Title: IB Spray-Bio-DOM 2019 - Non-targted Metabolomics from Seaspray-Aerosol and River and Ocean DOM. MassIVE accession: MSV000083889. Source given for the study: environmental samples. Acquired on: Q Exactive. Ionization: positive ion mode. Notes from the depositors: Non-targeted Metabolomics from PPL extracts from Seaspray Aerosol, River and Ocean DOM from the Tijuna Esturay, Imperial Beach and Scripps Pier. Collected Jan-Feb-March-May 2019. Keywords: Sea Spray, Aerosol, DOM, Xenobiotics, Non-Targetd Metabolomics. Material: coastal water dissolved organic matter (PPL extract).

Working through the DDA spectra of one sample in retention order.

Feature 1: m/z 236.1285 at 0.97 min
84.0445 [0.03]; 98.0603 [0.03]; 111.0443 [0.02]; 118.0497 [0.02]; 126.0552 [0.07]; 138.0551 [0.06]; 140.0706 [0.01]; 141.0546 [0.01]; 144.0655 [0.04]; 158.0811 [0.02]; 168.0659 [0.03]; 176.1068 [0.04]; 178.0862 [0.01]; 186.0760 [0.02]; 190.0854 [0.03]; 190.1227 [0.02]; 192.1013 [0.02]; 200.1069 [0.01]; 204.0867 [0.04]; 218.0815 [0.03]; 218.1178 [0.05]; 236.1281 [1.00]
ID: Composition C13H18NO3+; not identified further. Estimated probability 0.99.
Peak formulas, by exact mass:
84.0445: C4H6NO+
98.0603: C5H8NO+
111.0443: C6H7O2+
118.0497: C4H8NO3+
126.0552: C6H8NO2+
138.0551: C7H8NO2+
140.0706: C7H10NO2+
141.0546: C7H9O3+
144.0655: C6H10NO3+
158.0811: C7H12NO3+
168.0659: C8H10NO3+
176.1068: C11H14NO+
178.0862: C10H12NO2+
190.1227: C12H16NO+
192.1013: C11H14NO2+
200.1069: C13H14NO+
218.1178: C13H16NO2+
236.1281: C13H18NO3+ precursor

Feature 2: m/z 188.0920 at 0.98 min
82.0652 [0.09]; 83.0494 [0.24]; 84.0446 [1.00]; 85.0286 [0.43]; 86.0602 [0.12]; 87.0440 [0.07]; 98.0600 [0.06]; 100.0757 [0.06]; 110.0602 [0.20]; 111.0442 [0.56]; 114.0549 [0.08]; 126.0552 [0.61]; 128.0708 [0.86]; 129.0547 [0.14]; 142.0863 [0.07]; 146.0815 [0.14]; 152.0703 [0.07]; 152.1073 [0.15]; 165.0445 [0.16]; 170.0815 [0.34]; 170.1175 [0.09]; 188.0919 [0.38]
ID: Composition C8H14NO4+; not identified further. Estimated probability 1.00.
Peak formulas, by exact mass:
82.0652: C5H8N+
83.0494: C5H7O+
84.0446: C4H6NO+
85.0286: C4H5O2+
86.0602: C4H8NO+
87.0440: C4H7O2+
98.0600: C5H8NO+
100.0757: C5H10NO+
110.0602: C6H8NO+
111.0442: C6H7O2+
114.0549: C5H8NO2+
126.0552: C6H8NO2+
128.0708: C6H10NO2+
129.0547: C6H9O3+
142.0863: C7H12NO2+
146.0815: C6H12NO3+
152.0703: C8H10NO2+
170.0815: C8H12NO3+
188.0919: C8H14NO4+ precursor

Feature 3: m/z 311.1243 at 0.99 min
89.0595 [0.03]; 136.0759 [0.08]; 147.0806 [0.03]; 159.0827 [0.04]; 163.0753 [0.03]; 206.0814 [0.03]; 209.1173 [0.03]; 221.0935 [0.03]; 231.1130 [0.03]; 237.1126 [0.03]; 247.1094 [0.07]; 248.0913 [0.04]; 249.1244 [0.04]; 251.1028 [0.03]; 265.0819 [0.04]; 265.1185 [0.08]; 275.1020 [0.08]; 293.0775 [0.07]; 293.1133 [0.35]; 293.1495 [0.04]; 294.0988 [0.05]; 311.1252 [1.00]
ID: Ion C14H19N2O6+, likely [M+H]+ of C14H18N2O6; structure open. Estimated probability 0.82.
Peak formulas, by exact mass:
89.0595: C4H9O2+
136.0759: C8H10NO+
147.0806: C10H11O+
163.0753: C10H11O2+
206.0814: C11H12NO3+
209.1173: C12H17O3+
231.1130: C13H15N2O2+
237.1126: C13H17O4+
248.0913: C13H14NO4+
249.1244: C13H17N2O3+
251.1028: C12H15N2O4+
265.0819: C12H13N2O5+
265.1185: C13H17N2O4+
293.1133: C14H17N2O5+
311.1252: C14H19N2O6+ precursor

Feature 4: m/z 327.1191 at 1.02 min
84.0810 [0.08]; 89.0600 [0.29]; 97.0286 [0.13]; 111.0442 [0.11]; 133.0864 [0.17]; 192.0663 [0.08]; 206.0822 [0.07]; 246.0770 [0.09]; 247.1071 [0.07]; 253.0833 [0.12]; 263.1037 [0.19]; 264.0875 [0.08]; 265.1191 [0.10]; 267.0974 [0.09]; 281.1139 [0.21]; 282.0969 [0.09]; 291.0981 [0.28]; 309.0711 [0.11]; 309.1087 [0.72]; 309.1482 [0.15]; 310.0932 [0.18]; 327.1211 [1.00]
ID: Ion C14H19N2O7+, likely [M+H]+ of C14H18N2O7; structure open. Estimated probability 0.81.
Peak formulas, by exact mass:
84.0810: C5H10N+
89.0600: C4H9O2+
97.0286: C5H5O2+
111.0442: C6H7O2+
133.0864: C6H13O3+
192.0663: C10H10NO3+
206.0822: C11H12NO3+
246.0770: C13H12NO4+
247.1071: C13H15N2O3+
263.1037: C13H15N2O4+
264.0875: C13H14NO5+
265.1191: C13H17N2O4+
267.0974: C12H15N2O5+
281.1139: C13H17N2O5+
282.0969: C13H16NO6+
291.0981: C14H15N2O5+
309.1087: C14H17N2O6+
310.0932: C14H16NO7+
327.1211: C14H19N2O7+ precursor

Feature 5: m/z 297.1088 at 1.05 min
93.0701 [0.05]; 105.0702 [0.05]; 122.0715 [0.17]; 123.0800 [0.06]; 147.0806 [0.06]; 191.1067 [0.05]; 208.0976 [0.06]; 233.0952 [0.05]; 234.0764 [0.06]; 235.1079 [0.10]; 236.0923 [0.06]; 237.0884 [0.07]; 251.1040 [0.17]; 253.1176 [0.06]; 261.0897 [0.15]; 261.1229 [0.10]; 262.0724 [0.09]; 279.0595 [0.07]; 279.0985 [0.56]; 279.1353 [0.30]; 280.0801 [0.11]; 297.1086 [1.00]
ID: Composition C13H17N2O6+; not identified further. Estimated probability 1.00.
Peak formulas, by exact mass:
93.0701: C7H9+
105.0702: C8H9+
123.0800: C8H11O+
147.0806: C10H11O+
191.1067: C12H15O2+
208.0976: C11H14NO3+
234.0764: C12H12NO4+
235.1079: C12H15N2O3+
236.0923: C12H14NO4+
251.1040: C12H15N2O4+
279.0985: C13H15N2O5+
297.1086: C13H17N2O6+ precursor

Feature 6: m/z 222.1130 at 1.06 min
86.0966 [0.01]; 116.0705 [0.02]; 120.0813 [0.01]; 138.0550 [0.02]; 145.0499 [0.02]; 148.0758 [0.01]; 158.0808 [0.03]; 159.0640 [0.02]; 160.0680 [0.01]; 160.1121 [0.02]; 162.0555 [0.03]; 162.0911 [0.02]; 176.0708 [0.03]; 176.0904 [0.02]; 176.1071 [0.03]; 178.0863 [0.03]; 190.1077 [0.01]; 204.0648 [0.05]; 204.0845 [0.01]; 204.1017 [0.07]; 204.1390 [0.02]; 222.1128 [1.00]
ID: Composition C12H16NO3+; not identified further. Estimated probability 0.97.
Peak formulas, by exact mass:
86.0966: C5H12N+
116.0705: C5H10NO2+
120.0813: C8H10N+
138.0550: C7H8NO2+
148.0758: C9H10NO+
158.0808: C7H12NO3+
160.1121: C11H14N+
162.0555: C9H8NO2+
162.0911: C10H12NO+
176.0708: C10H10NO2+
176.1071: C11H14NO+
178.0863: C10H12NO2+
204.1017: C12H14NO2+
222.1128: C12H16NO3+ precursor

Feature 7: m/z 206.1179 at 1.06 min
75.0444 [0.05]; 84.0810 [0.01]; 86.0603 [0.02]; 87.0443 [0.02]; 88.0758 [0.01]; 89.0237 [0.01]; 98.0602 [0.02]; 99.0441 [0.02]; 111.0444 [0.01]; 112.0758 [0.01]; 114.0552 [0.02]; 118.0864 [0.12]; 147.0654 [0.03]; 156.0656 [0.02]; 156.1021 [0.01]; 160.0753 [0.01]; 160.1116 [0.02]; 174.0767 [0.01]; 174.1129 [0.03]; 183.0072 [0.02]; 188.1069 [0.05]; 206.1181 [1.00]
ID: Composition C12H16NO2+; not identified further. Estimated probability 0.97.
Peak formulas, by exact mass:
75.0444: C3H7O2+
84.0810: C5H10N+
86.0603: C4H8NO+
87.0443: C4H7O2+
88.0758: C4H10NO+
98.0602: C5H8NO+
99.0441: C5H7O2+
111.0444: C6H7O2+
112.0758: C6H10NO+
114.0552: C5H8NO2+
118.0864: C5H12NO2+
156.1021: C8H14NO2+
160.0753: C10H10NO+
160.1116: C11H14N+
188.1069: C12H14NO+
206.1181: C12H16NO2+ precursor

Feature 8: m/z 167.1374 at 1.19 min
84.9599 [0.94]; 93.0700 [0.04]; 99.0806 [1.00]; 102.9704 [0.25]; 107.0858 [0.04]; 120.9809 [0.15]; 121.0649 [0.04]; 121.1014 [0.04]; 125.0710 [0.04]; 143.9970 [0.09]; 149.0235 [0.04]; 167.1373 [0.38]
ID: No annotation.

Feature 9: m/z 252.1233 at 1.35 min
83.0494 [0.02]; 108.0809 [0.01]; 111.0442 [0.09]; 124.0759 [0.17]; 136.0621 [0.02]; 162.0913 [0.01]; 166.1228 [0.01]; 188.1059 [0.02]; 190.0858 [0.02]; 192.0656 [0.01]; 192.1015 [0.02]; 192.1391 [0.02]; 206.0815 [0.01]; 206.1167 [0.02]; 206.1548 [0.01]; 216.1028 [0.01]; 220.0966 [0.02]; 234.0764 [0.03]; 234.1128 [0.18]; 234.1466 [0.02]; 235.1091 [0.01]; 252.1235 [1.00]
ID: Composition C13H18NO4+; not identified further. Estimated probability 1.00.
Peak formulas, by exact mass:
83.0494: C5H7O+
108.0809: C7H10N+
111.0442: C6H7O2+
124.0759: C7H10NO+
162.0913: C10H12NO+
166.1228: C10H16NO+
190.0858: C11H12NO2+
192.0656: C10H10NO3+
192.1015: C11H14NO2+
206.0815: C11H12NO3+
216.1028: C13H14NO2+
220.0966: C12H14NO3+
234.1128: C13H16NO3+
252.1235: C13H18NO4+ precursor

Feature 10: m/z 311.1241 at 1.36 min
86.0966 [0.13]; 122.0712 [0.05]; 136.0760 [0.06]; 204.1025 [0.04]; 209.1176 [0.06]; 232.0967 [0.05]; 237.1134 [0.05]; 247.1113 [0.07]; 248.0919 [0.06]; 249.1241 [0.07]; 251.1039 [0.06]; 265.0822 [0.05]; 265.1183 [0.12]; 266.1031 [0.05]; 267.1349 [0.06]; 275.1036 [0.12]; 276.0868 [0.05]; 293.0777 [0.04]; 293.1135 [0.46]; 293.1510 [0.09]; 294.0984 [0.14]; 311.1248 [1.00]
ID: Ion C14H19N2O6+, likely [M+H]+ of C14H18N2O6; structure open. Estimated probability 0.83.
Peak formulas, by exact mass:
86.0966: C5H12N+
136.0760: C8H10NO+
204.1025: C12H14NO2+
209.1176: C12H17O3+
232.0967: C13H14NO3+
237.1134: C13H17O4+
248.0919: C13H14NO4+
249.1241: C13H17N2O3+
251.1039: C12H15N2O4+
265.0822: C12H13N2O5+
265.1183: C13H17N2O4+
266.1031: C13H16NO5+
267.1349: C13H19N2O4+
275.1036: C14H15N2O4+
276.0868: C14H14NO5+
293.1135: C14H17N2O5+
294.0984: C14H16NO6+
311.1248: C14H19N2O6+ precursor

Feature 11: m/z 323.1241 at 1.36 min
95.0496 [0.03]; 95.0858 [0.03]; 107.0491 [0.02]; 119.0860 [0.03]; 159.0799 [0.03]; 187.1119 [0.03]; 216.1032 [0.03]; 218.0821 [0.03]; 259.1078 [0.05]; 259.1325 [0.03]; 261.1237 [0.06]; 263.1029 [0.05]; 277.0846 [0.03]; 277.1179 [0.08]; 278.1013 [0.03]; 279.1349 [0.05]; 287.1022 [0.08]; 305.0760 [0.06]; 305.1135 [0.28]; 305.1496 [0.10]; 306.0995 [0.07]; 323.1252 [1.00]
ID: Composition C15H19N2O6+; not identified further. Estimated probability 0.99.
Peak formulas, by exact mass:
95.0496: C6H7O+
95.0858: C7H11+
107.0491: C7H7O+
119.0860: C9H11+
159.0799: C11H11O+
187.1119: C13H15O+
218.0821: C12H12NO3+
259.1078: C14H15N2O3+
261.1237: C14H17N2O3+
263.1029: C13H15N2O4+
277.1179: C14H17N2O4+
279.1349: C14H19N2O4+
287.1022: C15H15N2O4+
305.1135: C15H17N2O5+
323.1252: C15H19N2O6+ precursor

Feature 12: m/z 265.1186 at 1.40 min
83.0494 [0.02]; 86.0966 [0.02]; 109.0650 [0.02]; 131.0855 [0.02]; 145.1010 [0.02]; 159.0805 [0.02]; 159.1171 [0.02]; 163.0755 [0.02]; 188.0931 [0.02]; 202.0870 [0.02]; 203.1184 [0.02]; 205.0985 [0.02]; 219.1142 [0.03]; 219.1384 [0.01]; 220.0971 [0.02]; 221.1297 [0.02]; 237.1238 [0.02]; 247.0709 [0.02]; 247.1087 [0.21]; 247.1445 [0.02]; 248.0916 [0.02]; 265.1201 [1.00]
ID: Composition C13H17N2O4+; not identified further. Estimated probability 0.99.
Peak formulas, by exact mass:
83.0494: C5H7O+
86.0966: C5H12N+
109.0650: C7H9O+
131.0855: C10H11+
145.1010: C11H13+
159.0805: C11H11O+
159.1171: C12H15+
163.0755: C10H11O2+
202.0870: C12H12NO2+
203.1184: C12H15N2O+
220.0971: C12H14NO3+
221.1297: C12H17N2O2+
237.1238: C12H17N2O3+
247.1087: C13H15N2O3+
248.0916: C13H14NO4+
265.1201: C13H17N2O4+ precursor

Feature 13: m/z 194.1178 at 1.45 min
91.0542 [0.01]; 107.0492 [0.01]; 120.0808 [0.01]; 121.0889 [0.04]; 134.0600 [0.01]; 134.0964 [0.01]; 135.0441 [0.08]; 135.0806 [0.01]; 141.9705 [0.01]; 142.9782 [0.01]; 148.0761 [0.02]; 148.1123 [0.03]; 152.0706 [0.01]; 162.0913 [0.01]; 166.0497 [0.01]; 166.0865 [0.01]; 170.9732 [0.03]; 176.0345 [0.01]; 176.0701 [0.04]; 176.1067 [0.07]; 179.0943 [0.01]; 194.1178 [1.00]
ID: Composition C11H16NO2+; not identified further. Estimated probability 1.00.
Peak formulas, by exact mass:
91.0542: C7H7+
107.0492: C7H7O+
120.0808: C8H10N+
121.0889: C8H11N+•
134.0600: C8H8NO+
134.0964: C9H12N+
135.0441: C8H7O2+
135.0806: C9H11O+
148.0761: C9H10NO+
148.1123: C10H14N+
152.0706: C8H10NO2+
162.0913: C10H12NO+
166.0865: C9H12NO2+
176.1067: C11H14NO+
179.0943: C10H13NO2+•
194.1178: C11H16NO2+ precursor

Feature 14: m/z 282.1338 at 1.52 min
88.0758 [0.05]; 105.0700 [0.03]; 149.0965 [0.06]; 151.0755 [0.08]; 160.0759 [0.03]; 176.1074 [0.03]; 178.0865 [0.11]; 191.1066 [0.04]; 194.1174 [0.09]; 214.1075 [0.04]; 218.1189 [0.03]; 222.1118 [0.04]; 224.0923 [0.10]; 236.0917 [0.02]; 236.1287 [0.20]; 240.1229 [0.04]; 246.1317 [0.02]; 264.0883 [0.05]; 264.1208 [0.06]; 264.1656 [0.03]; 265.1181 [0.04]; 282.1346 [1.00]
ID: Ion C14H20NO5+, likely [M+H]+ of C14H19NO5; structure open. Estimated probability 0.92.
Structure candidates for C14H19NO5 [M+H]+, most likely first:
CC(=O)C=CC=C(C)C1CNC(C(=O)O)C1CC(=O)O (in silico), p=22%
something else, p=78%
Peak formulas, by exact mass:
88.0758: C4H10NO+
105.0700: C8H9+
149.0965: C10H13O+
151.0755: C9H11O2+
160.0759: C10H10NO+
176.1074: C11H14NO+
178.0865: C10H12NO2+
191.1066: C12H15O2+
194.1174: C11H16NO2+
214.1075: C10H16NO4+
224.0923: C11H14NO4+
236.0917: C12H14NO4+
236.1287: C13H18NO3+
240.1229: C12H18NO4+
282.1346: C14H20NO5+ precursor

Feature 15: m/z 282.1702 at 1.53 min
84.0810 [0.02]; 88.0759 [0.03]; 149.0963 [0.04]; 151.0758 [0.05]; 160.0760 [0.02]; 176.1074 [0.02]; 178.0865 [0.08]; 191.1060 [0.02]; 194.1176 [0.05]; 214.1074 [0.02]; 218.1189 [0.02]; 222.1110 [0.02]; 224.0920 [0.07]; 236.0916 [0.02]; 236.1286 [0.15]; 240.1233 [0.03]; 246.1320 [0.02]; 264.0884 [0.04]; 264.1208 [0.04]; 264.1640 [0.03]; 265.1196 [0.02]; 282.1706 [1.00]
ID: Composition C15H24NO4+; not identified further. Estimated probability 1.00.
Peak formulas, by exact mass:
84.0810: C5H10N+
88.0759: C4H10NO+
149.0963: C10H13O+
151.0758: C9H11O2+
176.1074: C11H14NO+
178.0865: C10H12NO2+
191.1060: C12H15O2+
194.1176: C11H16NO2+
214.1074: C10H16NO4+
224.0920: C11H14NO4+
236.1286: C13H18NO3+
240.1233: C12H18NO4+
282.1706: C15H24NO4+ precursor

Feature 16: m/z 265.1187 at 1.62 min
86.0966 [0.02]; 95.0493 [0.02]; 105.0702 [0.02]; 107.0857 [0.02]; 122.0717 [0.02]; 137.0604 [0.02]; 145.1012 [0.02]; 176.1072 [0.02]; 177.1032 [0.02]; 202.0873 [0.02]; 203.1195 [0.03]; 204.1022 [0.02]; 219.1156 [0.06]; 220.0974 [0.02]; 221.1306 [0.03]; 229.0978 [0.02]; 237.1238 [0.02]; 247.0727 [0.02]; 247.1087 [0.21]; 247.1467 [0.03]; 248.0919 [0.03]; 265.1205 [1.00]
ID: Unassigned.

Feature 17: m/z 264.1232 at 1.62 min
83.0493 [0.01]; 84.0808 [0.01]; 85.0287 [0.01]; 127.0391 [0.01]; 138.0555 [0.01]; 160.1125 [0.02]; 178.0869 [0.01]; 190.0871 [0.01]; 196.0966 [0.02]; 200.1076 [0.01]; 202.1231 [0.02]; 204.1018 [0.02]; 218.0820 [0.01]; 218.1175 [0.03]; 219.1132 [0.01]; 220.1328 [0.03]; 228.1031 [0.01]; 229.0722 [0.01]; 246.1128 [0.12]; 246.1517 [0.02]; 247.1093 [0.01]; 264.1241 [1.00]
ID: Composition C14H18NO4+; not identified further. Estimated probability 1.00.
Peak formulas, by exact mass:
83.0493: C5H7O+
84.0808: C5H10N+
85.0287: C4H5O2+
127.0391: C6H7O3+
138.0555: C7H8NO2+
160.1125: C11H14N+
178.0869: C10H12NO2+
190.0871: C11H12NO2+
196.0966: C10H14NO3+
200.1076: C13H14NO+
202.1231: C13H16NO+
204.1018: C12H14NO2+
218.0820: C12H12NO3+
218.1175: C13H16NO2+
220.1328: C13H18NO2+
228.1031: C14H14NO2+
246.1128: C14H16NO3+
264.1241: C14H18NO4+ precursor

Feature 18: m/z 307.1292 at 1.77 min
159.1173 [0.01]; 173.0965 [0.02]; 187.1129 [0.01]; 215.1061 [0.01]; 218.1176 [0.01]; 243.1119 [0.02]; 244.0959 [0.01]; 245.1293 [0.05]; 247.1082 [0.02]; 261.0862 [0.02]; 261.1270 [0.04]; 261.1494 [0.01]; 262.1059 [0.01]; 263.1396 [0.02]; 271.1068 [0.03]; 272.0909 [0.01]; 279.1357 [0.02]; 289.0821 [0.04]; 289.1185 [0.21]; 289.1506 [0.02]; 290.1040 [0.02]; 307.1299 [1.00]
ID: Composition C15H19N2O5+; not identified further. Estimated probability 1.00.
Peak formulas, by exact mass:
159.1173: C12H15+
173.0965: C12H13O+
187.1129: C13H15O+
215.1061: C14H15O2+
218.1176: C13H16NO2+
245.1293: C14H17N2O2+
247.1082: C13H15N2O3+
263.1396: C14H19N2O3+
289.1185: C15H17N2O4+
307.1299: C15H19N2O5+ precursor

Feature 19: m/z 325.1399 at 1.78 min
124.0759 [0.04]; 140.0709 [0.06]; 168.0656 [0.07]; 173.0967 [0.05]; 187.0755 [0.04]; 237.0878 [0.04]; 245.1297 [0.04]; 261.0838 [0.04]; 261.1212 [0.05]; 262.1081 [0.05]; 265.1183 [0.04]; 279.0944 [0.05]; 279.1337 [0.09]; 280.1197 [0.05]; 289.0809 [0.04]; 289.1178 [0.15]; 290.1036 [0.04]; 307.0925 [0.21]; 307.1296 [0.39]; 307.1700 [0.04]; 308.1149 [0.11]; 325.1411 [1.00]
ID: Composition C15H21N2O6+; not identified further. Estimated probability 0.99.
Peak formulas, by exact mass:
124.0759: C7H10NO+
140.0709: C7H10NO2+
168.0656: C8H10NO3+
173.0967: C12H13O+
187.0755: C12H11O2+
237.0878: C11H13N2O4+
245.1297: C14H17N2O2+
262.1081: C14H16NO4+
265.1183: C13H17N2O4+
279.1337: C14H19N2O4+
289.1178: C15H17N2O4+
290.1036: C15H16NO5+
307.1296: C15H19N2O5+
325.1411: C15H21N2O6+ precursor

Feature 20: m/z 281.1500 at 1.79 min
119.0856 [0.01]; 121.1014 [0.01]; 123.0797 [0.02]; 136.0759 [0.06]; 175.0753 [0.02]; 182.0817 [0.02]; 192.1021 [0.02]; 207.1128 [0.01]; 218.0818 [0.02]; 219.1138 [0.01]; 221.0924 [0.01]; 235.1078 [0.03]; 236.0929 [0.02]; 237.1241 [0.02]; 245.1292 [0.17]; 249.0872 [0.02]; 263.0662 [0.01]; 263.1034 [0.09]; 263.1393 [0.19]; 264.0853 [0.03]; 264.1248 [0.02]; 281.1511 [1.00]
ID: Composition C14H21N2O4+; not identified further. Estimated probability 0.95.
Peak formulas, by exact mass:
119.0856: C9H11+
121.1014: C9H13+
123.0797: C8H11O+
136.0759: C8H10NO+
175.0753: C11H11O2+
182.0817: C9H12NO3+
192.1021: C11H14NO2+
207.1128: C11H15N2O2+
218.0818: C12H12NO3+
219.1138: C12H15N2O2+
221.0924: C11H13N2O3+
235.1078: C12H15N2O3+
236.0929: C12H14NO4+
237.1241: C12H17N2O3+
245.1292: C14H17N2O2+
263.1393: C14H19N2O3+
281.1511: C14H21N2O4+ precursor

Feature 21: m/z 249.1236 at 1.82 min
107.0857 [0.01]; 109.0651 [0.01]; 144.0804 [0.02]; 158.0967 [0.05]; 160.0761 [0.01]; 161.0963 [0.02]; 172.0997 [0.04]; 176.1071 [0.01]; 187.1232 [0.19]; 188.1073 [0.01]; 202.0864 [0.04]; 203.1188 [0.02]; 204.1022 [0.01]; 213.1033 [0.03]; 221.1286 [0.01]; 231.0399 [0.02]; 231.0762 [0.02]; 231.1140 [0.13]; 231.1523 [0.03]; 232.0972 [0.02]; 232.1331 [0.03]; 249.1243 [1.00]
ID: Ion C13H17N2O3+, likely [M+H]+ of C13H16N2O3; structure open. Estimated probability 0.89.
Peak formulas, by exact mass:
107.0857: C8H11+
109.0651: C7H9O+
144.0804: C10H10N+
158.0967: C11H12N+
160.0761: C10H10NO+
161.0963: C11H13O+
172.0997: C11H12N2+•
176.1071: C11H14NO+
187.1232: C12H15N2+
188.1073: C12H14NO+
202.0864: C12H12NO2+
203.1188: C12H15N2O+
204.1022: C12H14NO2+
213.1033: C13H13N2O+
221.1286: C12H17N2O2+
231.1140: C13H15N2O2+
232.0972: C13H14NO3+
249.1243: C13H17N2O3+ precursor

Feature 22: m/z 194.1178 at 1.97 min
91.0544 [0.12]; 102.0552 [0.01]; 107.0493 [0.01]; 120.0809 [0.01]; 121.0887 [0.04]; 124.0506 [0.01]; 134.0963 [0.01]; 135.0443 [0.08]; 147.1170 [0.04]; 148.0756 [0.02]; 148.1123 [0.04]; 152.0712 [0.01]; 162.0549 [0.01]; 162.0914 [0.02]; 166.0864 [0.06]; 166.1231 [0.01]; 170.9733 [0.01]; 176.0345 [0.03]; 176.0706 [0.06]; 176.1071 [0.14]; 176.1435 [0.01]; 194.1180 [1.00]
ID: Composition C11H16NO2+; not identified further. Estimated probability 1.00.
Peak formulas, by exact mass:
91.0544: C7H7+
102.0552: C4H8NO2+
107.0493: C7H7O+
120.0809: C8H10N+
121.0887: C8H11N+•
134.0963: C9H12N+
135.0443: C8H7O2+
148.0756: C9H10NO+
148.1123: C10H14N+
152.0712: C8H10NO2+
162.0914: C10H12NO+
166.0864: C9H12NO2+
166.1231: C10H16NO+
176.1071: C11H14NO+
194.1180: C11H16NO2+ precursor

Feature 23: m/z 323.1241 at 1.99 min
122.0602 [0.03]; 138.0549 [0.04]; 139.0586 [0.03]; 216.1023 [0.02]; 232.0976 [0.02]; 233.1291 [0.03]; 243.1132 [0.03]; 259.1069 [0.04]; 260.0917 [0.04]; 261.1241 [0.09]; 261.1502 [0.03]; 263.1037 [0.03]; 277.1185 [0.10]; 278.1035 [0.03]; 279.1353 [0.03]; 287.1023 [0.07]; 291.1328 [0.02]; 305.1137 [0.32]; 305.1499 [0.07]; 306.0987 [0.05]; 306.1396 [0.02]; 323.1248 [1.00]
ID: Composition C15H19N2O6+; not identified further. Estimated probability 0.99.
Peak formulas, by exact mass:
122.0602: C7H8NO+
138.0549: C7H8NO2+
216.1023: C13H14NO2+
232.0976: C13H14NO3+
233.1291: C13H17N2O2+
243.1132: C14H15N2O2+
260.0917: C14H14NO4+
261.1241: C14H17N2O3+
263.1037: C13H15N2O4+
277.1185: C14H17N2O4+
278.1035: C14H16NO5+
279.1353: C14H19N2O4+
287.1023: C15H15N2O4+
305.1137: C15H17N2O5+
323.1248: C15H19N2O6+ precursor

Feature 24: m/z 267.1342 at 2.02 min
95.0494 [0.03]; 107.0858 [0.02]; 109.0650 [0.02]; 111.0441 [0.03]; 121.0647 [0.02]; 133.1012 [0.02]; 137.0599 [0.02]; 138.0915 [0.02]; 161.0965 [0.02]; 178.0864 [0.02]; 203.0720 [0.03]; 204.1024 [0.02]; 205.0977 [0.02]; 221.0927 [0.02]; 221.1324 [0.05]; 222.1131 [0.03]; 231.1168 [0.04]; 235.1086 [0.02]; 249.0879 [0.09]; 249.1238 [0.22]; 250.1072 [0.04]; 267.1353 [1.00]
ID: Composition C13H19N2O4+; not identified further. Estimated probability 0.91.
Peak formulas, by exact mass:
95.0494: C6H7O+
107.0858: C8H11+
109.0650: C7H9O+
111.0441: C6H7O2+
121.0647: C8H9O+
133.1012: C10H13+
137.0599: C8H9O2+
138.0915: C8H12NO+
161.0965: C11H13O+
178.0864: C10H12NO2+
204.1024: C12H14NO2+
205.0977: C11H13N2O2+
221.0927: C11H13N2O3+
222.1131: C12H16NO3+
235.1086: C12H15N2O3+
249.1238: C13H17N2O3+
250.1072: C13H16NO4+
267.1353: C13H19N2O4+ precursor

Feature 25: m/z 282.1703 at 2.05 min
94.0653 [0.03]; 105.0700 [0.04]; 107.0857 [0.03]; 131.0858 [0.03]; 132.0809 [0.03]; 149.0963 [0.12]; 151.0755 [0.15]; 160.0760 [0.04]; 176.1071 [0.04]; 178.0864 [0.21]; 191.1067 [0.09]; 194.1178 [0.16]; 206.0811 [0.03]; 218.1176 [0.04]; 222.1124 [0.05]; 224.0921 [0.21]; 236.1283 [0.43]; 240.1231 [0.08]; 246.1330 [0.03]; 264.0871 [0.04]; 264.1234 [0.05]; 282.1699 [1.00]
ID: Composition C15H24NO4+; not identified further. Estimated probability 1.00.
Peak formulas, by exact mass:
94.0653: C6H8N+
105.0700: C8H9+
107.0857: C8H11+
131.0858: C10H11+
132.0809: C9H10N+
149.0963: C10H13O+
151.0755: C9H11O2+
176.1071: C11H14NO+
178.0864: C10H12NO2+
191.1067: C12H15O2+
194.1178: C11H16NO2+
218.1176: C13H16NO2+
222.1124: C12H16NO3+
224.0921: C11H14NO4+
236.1283: C13H18NO3+
240.1231: C12H18NO4+
282.1699: C15H24NO4+ precursor
